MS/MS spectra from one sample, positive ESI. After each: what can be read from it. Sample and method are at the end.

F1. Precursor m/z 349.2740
s, 30-100%: 123.0808 [C8H11O+] / 349.2741 [C22H37O3+ (precursor)]
m, 10-30%: 179.1432 [C12H19O+] / 293.2114
w, 0-10%: 55.0552 [C4H7+] / 67.0551 [C5H7+] / 69.0708 [C5H9+] / 79.0549 [C6H7+] / 81.0706 [C6H9+] / 83.0861 [C6H11+] / 91.0548 [C7H7+] / 93.0705 [C7H9+] / 95.0862 [C7H11+] / 97.0653 [C6H9O+] / 105.0704 [C8H9+] / 107.0860 [C8H11+] / 109.0653 [C7H9O+] / 109.1017 [C8H13+] / 111.0812 [C7H11O+] / 119.0859 [C9H11+] / 121.1015 [C9H13+] / 133.1016 [C10H13+] / 135.0806 [C9H11O+] / 137.0964 [C9H13O+] / 147.1169 [C11H15+] / 149.0964 [C10H13O+] / 149.1328 [C11H17+] / 331.2629
-> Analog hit: FA 20:2;O | [M+H-H2O]+ | delta +42.0106 | +C2H2O. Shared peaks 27, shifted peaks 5. That gives C22H37O3+. The scaffold is a hypothesis. Energy setting: 27.5.

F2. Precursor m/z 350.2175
s, 30-100%: 93.0705 [C7H9+] / 107.0860 [C8H11+] / 109.1016 [C8H13+] / 135.1170 [C10H15+] / 153.1275 [C10H17O+] / 171.1381 [C10H19O2+]
m, 10-30%: 71.0500 [C4H7O+] / 81.0706 [C6H9+] / 83.0863 [C6H11+] / 85.0292 [C4H5O2+] / 95.0861 [C7H11+] / 97.0654 [C6H9O+] / 123.1173 [C9H15+]
w, 0-10%: 55.0551 [C4H7+] / 57.0342 / 67.0551 [C5H7+] / 69.0342 / 69.0707 [C5H9+] / 70.0657 / 79.0549 [C6H7+] / 83.0497 / 86.0971 / 91.0548 [C7H7+] / 97.0290 / 101.0963 [C6H13O+] / 120.0808 / 141.1275 / 211.1325
-> Composition C16H32NO7+; not identified further. Energy setting: 27.5.

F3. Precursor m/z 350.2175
s, 30-100%: 93.0704 [C7H9+] / 107.0860 [C8H11+] / 109.1015 [C8H13+] / 135.1170 [C10H15+] / 153.1275 [C10H17O+] / 171.1381 [C10H19O2+]
m, 10-30%: 67.0551 [C5H7+] / 81.0706 [C6H9+] / 86.0970 / 95.0861 [C7H11+] / 97.0654 [C6H9O+] / 120.0811 / 123.1171 [C9H15+] / 190.1084 [C8H16NO4+] / 350.2210 [C16H32NO7+ (precursor)]
w, 0-10%: 55.0550 [C4H7+] / 69.0342 [C4H5O+] / 69.0708 [C5H9+] / 69.9156 / 79.0549 [C6H7+] / 85.0290 [C4H5O2+] / 91.0547 [C7H7+] / 97.0288 [C5H5O2+] / 136.0615 / 152.0567 [C4H10NO5+] / 157.1335 / 177.0545 [C10H9O3+] / 306.1926 [C14H28NO6+]
-> Composition C16H32NO7+; not identified further. Energy setting: 27.5.

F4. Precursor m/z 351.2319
s, 30-100%: 55.0188 [C3H3O+] / 67.0551 [C5H7+] / 69.0707 [C5H9+] / 79.0550 [C6H7+] / 81.0706 [C6H9+] / 91.0548 [C7H7+] / 93.0705 [C7H9+] / 95.0861 [C7H11+] / 97.0654 [C6H9O+] / 105.0703 [C8H9+] / 107.0860 [C8H11+] / 109.1017 [C8H13+] / 119.0858 [C9H11+] / 121.1014 [C9H13+] / 131.0856 [C10H11+] / 133.1014 [C10H13+] / 135.1170 [C10H15+] / 143.0853 [C11H11+] / 145.1014 [C11H13+] / 147.1169 [C11H15+] / 157.1015 [C12H13+] / 159.1171 [C12H15+] / 171.1172 [C13H15+] / 187.1484 [C14H19+] / 277.2166 / 351.2338 [C24H31O2+ (precursor)]
m, 10-30%: 137.0600 [C8H9O2+] / 185.1326 [C14H17+]
-> Composition C24H31O2+; not identified further. Energy setting: 27.5.
Possible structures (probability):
- Bufalin, CC12CCC(O)CC1CCC1C2CCC2(C)C(c3ccc(=O)oc3)CCC12O as [M+H-2H2O]+ 7%
- CC1=CC2=CCC3C(C(O)CC4(C)C3C3CC3C43CCC(=O)O3)C2(C)CC1 as [M+H-H2O]+ 4%
- none of these 89%

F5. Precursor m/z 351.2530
s, 30-100%: 67.0551 [C5H7+] / 71.0864 [C5H11+] / 79.0550 [C6H7+] / 81.0707 [C6H9+] / 91.0549 [C7H7+] / 93.0705 [C7H9+] / 95.0861 [C7H11+] / 99.0810 [C6H11O+] / 107.0860 [C8H11+] / 135.1170 [C10H15+] / 179.1432 [C12H19O+] / 277.2166 [C18H29O2+] / 351.2538 [C21H35O4+ (precursor)]
m, 10-30%: 55.0552 [C4H7+] / 57.0345 [C3H5O+] / 69.0708 [C5H9+] / 83.0499 [C5H7O+] / 83.0863 [C6H11+] / 95.0498 [C6H7O+] / 105.0704 [C8H9+] / 109.1016 [C8H13+] / 119.0858 [C9H11+] / 121.1015 [C9H13+] / 133.1015 [C10H13+] / 147.1171 [C11H15+] / 149.1327 [C11H17+] / 151.1119 [C10H15O+] / 161.1327 [C12H17+]
-> Composition C21H35O4+; not identified further. Energy setting: 27.5.

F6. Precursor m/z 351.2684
s, 30-100%: 69.0707 [C5H9+] / 81.0706 [C6H9+] / 91.0549 [C7H7+] / 93.0705 [C7H9+] / 95.0861 [C7H11+] / 105.0704 [C8H9+] / 107.0860 [C8H11+] / 109.1016 [C8H13+] / 119.0859 [C9H11+] / 121.1015 [C9H13+] / 131.0859 [C10H11+] / 133.1015 [C10H13+] / 145.1013 [C11H13+] / 157.1012 [C12H13+] / 161.0963 [C11H13O+]
m, 10-30%: 55.0551 [C4H7+] / 67.0551 [C5H7+] / 79.0549 [C6H7+] / 95.0498 [C6H7O+] / 123.1172 [C9H15+] / 143.0857 [C11H11+] / 147.1168 [C11H15+] / 159.1172 [C12H15+] / 171.1172 [C13H15+] / 177.1640 [C13H21+] / 185.1324 [C14H17+] / 209.1323 [C16H17+] / 351.2682 [C25H35O+ (precursor)]
-> Composition C25H35O+; not identified further. Class: Prenol lipids. Energy setting: 27.5.

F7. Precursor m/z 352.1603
s, 30-100%: 69.0343 [C4H5O+] / 69.0707 [C5H9+] / 85.0291 [C4H5O2+] / 87.0083 [C3H3O3+] / 97.0290 [C5H5O2+] / 105.0187 [C3H5O4+] / 127.0392 [C6H7O3+] / 145.0497 [C6H9O4+] / 231.0502
m, 10-30%: 81.0342 [C5H5O+] / 99.0445 [C5H7O2+] / 109.0290 [C6H5O2+] / 159.0293 [C6H7O5+] / 249.0608 [C9H13O8+]
w, 0-10%: 53.0395 [C4H5+] / 55.0187 [C3H3O+] / 55.0550 [C4H7+] / 57.0344 [C3H5O+] / 61.0293 [C2H5O2+] / 71.0501 [C4H7O+] / 73.0292 [C3H5O2+] / 81.0704 [C6H9+] / 86.0971 / 93.0703 [C7H9+] / 124.0396 / 177.0919 / 189.0394 [C7H9O6+] / 195.1024 [C11H15O3+]
-> Ion C14H26NO9+, likely [M+NH4]+ of C14H22O9; structure open. Energy setting: 27.5.
Possible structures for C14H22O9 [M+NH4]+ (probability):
- CC(C)=CCOC1OC(COC(=O)CC(=O)O)C(O)C(O)C1O (in silico) 10%
- C=CC(C)(C)OC1OC(COC(=O)CC(=O)O)C(O)C(O)C1O (in silico) 4%
- none of these 86%

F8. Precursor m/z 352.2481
s, 30-100%: 275.2006 [C18H27O2+] / 292.2271 [C18H30NO2+] / 352.2496 [C20H34NO4+ (precursor)]
m, 10-30%: 55.0551 [C4H7+] / 60.0453 [C2H6NO+] / 67.0551 [C5H7+] / 69.0707 [C5H9+] / 79.0550 [C6H7+] / 80.0503 [C5H6N+] / 81.0707 [C6H9+] / 91.0549 [C7H7+] / 93.0706 [C7H9+] / 94.0657 [C6H8N+] / 95.0861 [C7H11+] / 105.0702 [C8H9+] / 107.0861 [C8H11+] / 119.0860 [C9H11+] / 133.1010 [C10H13+] / 204.1384 [C13H18NO+] / 222.1490 [C13H20NO2+] / 274.2167 [C18H28NO+] / 334.2377 [C20H32NO3+]
w, 0-10%: 83.0863 [C6H11+] / 95.0499 [C6H7O+] / 121.1016 [C9H13+] / 145.1015 [C11H13+] / 147.1167 [C11H15+] / 257.1907 [C18H25O+]
-> Composition C20H34NO4+; not identified further. Energy setting: 27.5.

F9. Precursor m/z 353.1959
s, 30-100%: 191.1431 [C13H19O+]
m, 10-30%: 69.0342 [C4H5O+] / 69.0707 [C5H9+] / 135.0805 [C9H11O+] / 149.0963 [C10H13O+] / 173.1326 [C13H17+] / 353.1965 [C19H29O6+ (precursor)]
w, 0-10%: 81.0705 [C6H9+] / 83.0498 / 85.0291 [C4H5O2+] / 93.0705 / 95.0862 [C7H11+] / 97.0289 / 105.0702 [C8H9+] / 107.0860 [C8H11+] / 109.0652 / 111.0807 [C7H11O+] / 119.0859 [C9H11+] / 121.1014 [C9H13+] / 123.0808 / 127.0392 / 131.0857 [C10H11+] / 133.1014 [C10H13+] / 145.1011 / 147.1164 [C11H15+] / 149.1323 / 158.1091 / 163.1482
-> Composition C19H29O6+; not identified further. Energy setting: 27.5.

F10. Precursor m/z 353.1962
s, 30-100%: 191.1432 [C13H19O+]
m, 10-30%: 69.0344 [C4H5O+] / 69.0707 [C5H9+] / 135.0806 [C9H11O+] / 173.1327 [C13H17+] / 353.1967 [C19H29O6+ (precursor)]
w, 0-10%: 70.0658 / 71.0501 / 81.0706 [C6H9+] / 83.0499 [C5H7O+] / 85.0291 [C4H5O2+] / 85.0656 [C5H9O+] / 91.0547 [C7H7+] / 93.0705 / 95.0862 [C7H11+] / 105.0703 [C8H9+] / 107.0861 [C8H11+] / 111.0808 [C7H11O+] / 119.0859 / 121.1016 [C9H13+] / 123.0809 [C8H11O+] / 127.0389 / 131.0859 [C10H11+] / 133.1015 [C10H13+] / 135.1170 / 145.1012 / 149.0964 [C10H13O+] / 209.1540
-> Composition C19H29O6+; not identified further. Energy setting: 27.5.

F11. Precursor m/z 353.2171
s, 30-100%: 71.0500 [C4H7O+] / 81.0706 [C6H9+] / 95.0861 [C7H11+] / 155.1431 [C10H19O+] / 191.1642 [C10H23O3+]
m, 10-30%: 67.0551 [C5H7+] / 85.0655 [C5H9O+] / 109.1015 [C8H13+] / 137.1326 [C10H17+] / 173.1537 [C10H21O2+]
w, 0-10%: 55.0551 [C4H7+] / 69.0342 / 69.0708 [C5H9+] / 70.0660 / 79.0549 [C6H7+] / 84.0816 / 85.0291 [C4H5O2+] / 86.0972 / 93.0704 / 97.0290 / 99.0810 / 120.0812 / 136.0757 / 137.0794 / 152.0707 / 164.0704 / 194.1002 / 335.1236
-> Ion C16H33O8+, likely [M+H]+ of C16H32O8; structure open. Class: Fatty Acyls. Energy setting: 27.5.

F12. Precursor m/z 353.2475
s, 30-100%: 81.0706 [C6H9+] / 91.0550 [C7H7+] / 93.0705 [C7H9+] / 95.0498 [C6H7O+] / 95.0862 [C7H11+] / 105.0703 [C8H9+] / 107.0860 [C8H11+] / 119.0860 [C9H11+] / 131.0859 [C10H11+] / 133.1014 [C10H13+] / 135.0805 [C9H11O+] / 135.1170 [C10H15+] / 143.0858 [C11H11+] / 145.1013 [C11H13+] / 157.1016 [C12H13+] / 161.0963 [C11H13O+] / 353.2482 [C24H33O2+ (precursor)]
m, 10-30%: 67.0552 [C5H7+] / 71.0501 [C4H7O+] / 79.0550 [C6H7+] / 109.1018 [C8H13+] / 121.1016 [C9H13+] / 159.1170 [C12H15+] / 171.1168 [C13H15+] / 173.1331 [C13H17+] / 197.1321 [C15H17+] / 325.1446 / 335.2369 [C24H31O+]
-> Composition C24H33O2+; not identified further. Energy setting: 27.5.

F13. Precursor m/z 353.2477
s, 30-100%: 69.0707 [C5H9+] / 81.0706 [C6H9+] / 91.0547 [C7H7+] / 93.0705 [C7H9+] / 95.0861 [C7H11+] / 105.0704 [C8H9+] / 107.0860 [C8H11+] / 109.1017 [C8H13+] / 111.0808 [C7H11O+] / 119.0859 [C9H11+] / 121.1016 [C9H13+] / 133.1015 [C10H13+] / 137.0599 [C8H9O2+] / 145.1013 [C11H13+] / 157.1013 [C12H13+] / 177.1639 [C13H21+] / 189.1642 [C14H21+] / 353.2476 [C24H33O2+ (precursor)]
m, 10-30%: 55.0551 [C4H7+] / 67.0550 [C5H7+] / 95.0497 [C6H7O+] / 131.0856 [C10H11+] / 135.0808 [C9H11O+] / 135.1170 [C10H15+] / 147.0808 [C10H11O+] / 159.1173 [C12H15+] / 171.1170 [C13H15+] / 177.0913 [C11H13O2+]
-> Composition C24H33O2+; not identified further. Energy setting: 27.5.

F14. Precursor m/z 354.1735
s, 30-100%: 212.0378 [C9H10NO3S+] / 268.1004 [C13H18NO3S+] / 354.1737 [C18H28NO4S+ (precursor)]
m, 10-30%: 73.0115 [C3H5S+] / 124.0760 [C7H10NO+] / 145.0319 [C6H9O2S+]
w, 0-10%: 79.0549 / 81.0708 [C6H9+] / 105.0702 / 107.0861 / 135.0806 / 137.0595 / 150.0913 / 163.1118 [C11H15O+] / 164.1079 / 166.0325 / 177.0906 / 182.0634 / 184.0426 [C8H10NO2S+] / 194.0810 [C10H12NO3+] / 195.1494 / 222.0951 / 225.0450 / 226.0532 [C10H12NO3S+] / 233.1535 / 305.1159 / 308.1859 [C17H26NO4+] / 336.1615
-> Ion formula probably C18H28NO4S+. Energy setting: 27.5.

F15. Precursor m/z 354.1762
s, 30-100%: 69.0343 [C4H5O+] / 85.0291 [C4H5O2+] / 87.0083 [C3H3O3+] / 97.0290 [C5H5O2+] / 105.0187 [C3H5O4+] / 127.0392 [C6H7O3+] / 145.0497 [C6H9O4+]
m, 10-30%: 81.0342 [C5H5O+] / 99.0447 [C5H7O2+] / 109.0288 [C6H5O2+] / 159.0291 [C6H7O5+] / 231.0501
w, 0-10%: 53.0394 / 55.0188 [C3H3O+] / 57.0344 [C3H5O+] / 61.0293 [C2H5O2+] / 71.0499 [C4H7O+] / 73.0293 [C3H5O2+] / 129.0185 [C5H5O4+] / 137.0597 [C8H9O2+] / 151.0755 [C9H11O2+] / 177.0906 [C11H13O2+] / 189.0395 / 213.0396 / 249.0603 / 284.1053 / 305.1167 / 337.1460
-> Ion C14H28NO9+, likely [M+NH4]+ of C14H24O9; structure open. Class: Fatty Acyls. Energy setting: 27.5.
Possible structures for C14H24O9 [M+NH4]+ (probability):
- CC(C)CCOC1OC(COC(=O)CC(=O)O)C(O)C(O)C1O (in silico) 7%
- CCCCCOC1OC(COC(=O)CC(=O)O)C(O)C(O)C1O (in silico) 5%
- none of these 88%

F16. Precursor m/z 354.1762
s, 30-100%: 69.0343 [C4H5O+] / 81.0342 [C5H5O+] / 85.0291 [C4H5O2+] / 87.0084 [C3H3O3+] / 97.0290 [C5H5O2+] / 127.0393 [C6H7O3+] / 145.0497 [C6H9O4+] / 231.0501
m, 10-30%: 99.0447 [C5H7O2+] / 105.0188 [C3H5O4+] / 109.0289 [C6H5O2+] / 249.0610
w, 0-10%: 53.0393 [C4H5+] / 57.0343 [C3H5O+] / 70.0660 / 71.0500 [C4H7O+] / 84.0814 / 86.0971 / 91.0549 [C7H7+] / 93.0705 [C7H9+] / 120.0809 / 129.1019 / 131.0492 [C9H7O+] / 137.0594 [C8H9O2+] / 151.0752 [C9H11O2+] / 201.0543 / 213.0395 / 305.1169
-> Ion C14H28NO9+, likely [M+NH4]+ of C14H24O9; structure open. Class: Fatty Acyls. Energy setting: 27.5.
Possible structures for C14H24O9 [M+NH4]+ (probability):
- CC(C)CCOC1OC(COC(=O)CC(=O)O)C(O)C(O)C1O (in silico) 7%
- CCCCCOC1OC(COC(=O)CC(=O)O)C(O)C(O)C1O (in silico) 5%
- none of these 88%

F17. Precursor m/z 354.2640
s, 30-100%: 67.0551 [C5H7+] / 69.0704 [C5H9+] / 70.0658 / 81.0705 [C6H9+] / 88.0761 / 91.0548 [C7H7+] / 137.9276 / 146.0729 [C10H10O+•] / 151.0752 [C9H11O2+] / 205.8616 / 234.0908 / 272.1662
-> Composition C20H36NO4+; not identified further. Energy setting: 27.5.

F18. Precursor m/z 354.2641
s, 30-100%: 81.0707 [C6H9+] / 91.0548 [C7H7+] / 105.0704 [C8H9+] / 131.0859 [C10H11+] / 143.0857 [C11H11+] / 145.1013 [C11H13+] / 273.1851 [C18H25O2+] / 291.1956 [C18H27O3+]
m, 10-30%: 55.0551 [C4H7+] / 67.0550 [C5H7+] / 69.0708 [C5H9+] / 79.0548 [C6H7+] / 93.0704 [C7H9+] / 95.0861 [C7H11+] / 97.0652 [C6H9O+] / 107.0859 [C8H11+] / 117.0703 [C9H9+] / 119.0859 [C9H11+] / 121.1016 [C9H13+] / 137.0602 [C8H9O2+] / 151.0754 [C9H11O2+] / 171.1172 [C13H15+] / 177.0912 [C11H13O2+] / 237.1647 [C18H21+] / 255.1744 [C18H23O+] / 305.1172 / 326.1478 / 337.1433
-> Composition C20H36NO4+; not identified further. Energy setting: 27.5.

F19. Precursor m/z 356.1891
s, 30-100%: 81.0706 [C6H9+] / 83.0499 [C5H7O+] / 93.0705 [C7H9+] / 338.1791 [C18H28NO3S+] / 356.1902 [C18H30NO4S+ (precursor)]
m, 10-30%: 55.0551 [C4H7+] / 79.0550 [C6H7+] / 86.0971 [C5H12N+] / 91.0548 [C7H7+] / 105.0703 [C8H9+] / 121.1016 [C9H13+] / 132.0116 [C4H6NO2S+] / 133.1014 [C10H13+] / 152.0532 [C8H10NS+] / 198.0585 [C9H12NO2S+] / 306.1210
w, 0-10%: 67.0551 [C5H7+] / 86.0066 [C3H4NS+] / 95.0861 [C7H11+] / 107.0859 [C8H11+] / 122.0968 [C8H12N+] / 125.0425 [C7H9S+] / 137.0600 [C8H9O2+] / 149.0965 [C10H13O+] / 216.0687 [C9H14NO3S+] / 254.1208 [C13H20NO2S+] / 292.1724 / 320.1685 [C18H26NO2S+]
-> Composition C18H30NO4S+; not identified further. Energy setting: 27.5.

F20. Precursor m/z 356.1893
s, 30-100%: 81.0706 [C6H9+] / 93.0705 [C7H9+] / 121.1015 [C9H13+] / 132.0116 [C4H6NO2S+] / 217.1588 [C15H21O+] / 338.1790 [C18H28NO3S+] / 356.1918 [C18H30NO4S+ (precursor)]
m, 10-30%: 58.9959 [C2H3S+] / 69.0707 [C5H9+] / 73.0114 [C3H5S+] / 79.0548 [C6H7+] / 86.0066 [C3H4NS+] / 91.0549 [C7H7+] / 95.0860 [C7H11+] / 105.0704 [C8H9+] / 107.0858 [C8H11+] / 109.0651 [C7H9O+] / 119.0859 [C9H11+] / 133.1012 [C10H13+] / 137.0597 [C8H9O2+] / 147.1169 [C11H15+] / 149.0961 [C10H13O+] / 161.0963 [C11H13O+] / 214.0537 [C9H12NO3S+] / 235.1689 / 282.1160 [C14H20NO3S+] / 285.1087 / 306.1203
-> Composition C18H30NO4S+; not identified further. Energy setting: 27.5.

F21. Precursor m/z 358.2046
s, 30-100%: 340.1944 [C18H30NO3S+]
m, 10-30%: 81.0706 [C6H9+] / 86.0971 [C5H12N+] / 93.0705 [C7H9+] / 95.0862 [C7H11+] / 105.0704 [C8H9+] / 107.0860 [C8H11+] / 123.1171 [C9H15+] / 284.1316 [C14H22NO3S+]
w, 0-10%: 67.0551 [C5H7+] / 73.0115 [C3H5S+] / 79.0549 [C6H7+] / 86.0066 [C3H4NS+] / 91.0548 [C7H7+] / 119.0859 [C9H11+] / 121.1016 [C9H13+] / 132.0116 [C4H6NO2S+] / 133.1015 [C10H13+] / 135.1173 [C10H15+] / 137.0599 [C8H9O2+] / 145.1015 [C11H13+] / 159.1172 [C12H15+] / 161.0963 [C11H13O+] / 163.1121 [C11H15O+] / 180.1387 [C11H18NO+] / 238.1259 [C13H20NOS+] / 266.1214 / 358.2060 [C18H32NO4S+ (precursor)]
-> Ion C18H32NO4S+, likely [M+H]+ of C18H31NO4S; structure open. Energy setting: 27.5.

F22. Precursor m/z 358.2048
s, 30-100%: 340.1942 [C18H30NO3S+]
m, 10-30%: 81.0706 [C6H9+] / 86.0971 [C5H12N+] / 93.0705 [C7H9+] / 95.0861 [C7H11+] / 105.0704 [C8H9+] / 107.0860 [C8H11+] / 123.1171 [C9H15+] / 132.0114 [C4H6NO2S+] / 137.0600 [C8H9O2+]
w, 0-10%: 58.9959 [C2H3S+] / 67.0552 [C5H7+] / 73.0114 [C3H5S+] / 79.0551 [C6H7+] / 86.0066 [C3H4NS+] / 91.0550 [C7H7+] / 121.1015 [C9H13+] / 133.1014 [C10H13+] / 135.1176 [C10H15+] / 145.0315 [C6H9O2S+] / 145.1010 [C11H13+] / 147.1167 [C11H15+] / 161.0963 [C11H13O+] / 180.1389 [C11H18NO+] / 238.1264 [C13H20NOS+] / 266.1210 / 284.1310 / 358.2049 [C18H32NO4S+ (precursor)]
-> Ion C18H32NO4S+, likely [M+H]+ of C18H31NO4S; structure open. Energy setting: 27.5.

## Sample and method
Species named by the depositors: Solanum nigrum
Acquired on: Q Exactive
Title: Reference metabolome of Solanum nigrum, several tissues, redundant spectra removed
